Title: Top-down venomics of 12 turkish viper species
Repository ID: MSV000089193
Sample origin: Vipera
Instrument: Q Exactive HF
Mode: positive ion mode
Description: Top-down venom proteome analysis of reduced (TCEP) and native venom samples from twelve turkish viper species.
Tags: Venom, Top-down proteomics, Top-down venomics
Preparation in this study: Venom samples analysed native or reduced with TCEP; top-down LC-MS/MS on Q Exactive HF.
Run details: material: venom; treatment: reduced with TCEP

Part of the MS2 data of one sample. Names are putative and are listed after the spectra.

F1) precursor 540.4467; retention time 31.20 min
74.0971=14.6  89.0602=100.0  133.0860=62.0
177.1122=11.8  303.3304=7.6  327.2014=4.4 [C14H31O8+]
F2) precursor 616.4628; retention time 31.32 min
57.0706=17.0 [C4H9+]  71.0862=24.3 [C5H11+]  73.0654=8.7 [C4H9O+]
74.0970=7.8  85.1017=28.1 [C6H13+]  87.0446=8.8 [C4H7O2+]
89.0602=100.0 [C4H9O2+]  133.0860=42.2 [C6H13O3+]  219.0095=8.4
219.0112=10.1
F3) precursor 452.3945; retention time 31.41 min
57.0706=4.6 [C4H9+]  71.0862=3.5  73.0291=3.6
74.0971=49.9  89.0603=100.0  133.0861=60.7
151.0966=5.1 [C6H15O4+]  177.1123=8.3  239.1490=21.4 [C10H23O6+]
303.3307=3.8
F4) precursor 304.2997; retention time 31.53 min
57.0706=2.2 [C4H9+]  71.0862=1.3 [C5H11+]  76.0745=1.0
80.0501=16.3 [C5H6N+]  85.1018=0.9 [C6H13+]  90.9772=0.7
217.8919=1.6  217.8986=0.8  217.8998=0.7
304.2999=100.0 [C21H38N+ precursor]
F5) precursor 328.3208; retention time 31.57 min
69.0706=2.9 [C5H9+]  73.0291=4.4 [C3H5O2+]  83.0861=2.9 [C6H11+]
88.0763=9.3  89.0603=3.6  106.0866=4.2
133.1014=7.2 [C10H13+]  241.1587=2.7  310.3105=5.9 [C20H40NO+ (H2O lost)]
328.3211=100.0 [C20H42NO2+ precursor]

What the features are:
F1 (540.4467): Likely formula C28H58O8 ([M+NH4]+, ion C28H62NO8+). Likely class: Organooxygen compounds. (p = 0.93).
Chance of each structure for C28H58O8 [M+NH4]+: CCCCCCCCCCCCCCOCCOCCOCCOCCOCCOCCOCCO (25%) | CCCCCCCCCCCCC(C)OCCOCCOCCOCCOCCOCCOCCO (in silico) (8%) | other (67%)
F2 (616.4628): The ion is C30H66NO11+. Likely class: Organooxygen compounds. (p = 0.99)
F3 (452.3945): The ion is C24H54NO6+. Likely class: Organooxygen compounds. (p = 1.00)
F4 (304.2997): Cetylpyridinium, CCCCCCCCCCCCCCCC[n+]1ccccc1 or a close isomer (C21H38N, [M]+). Likely class: Pyridines and derivatives.
Chance of each structure for C21H38N [M]+: Cetylpyridinium, CCCCCCCCCCCCCCCC[n+]1ccccc1 (96%) | other (4%)
F5 (328.3208): The ion is C20H42NO2+.
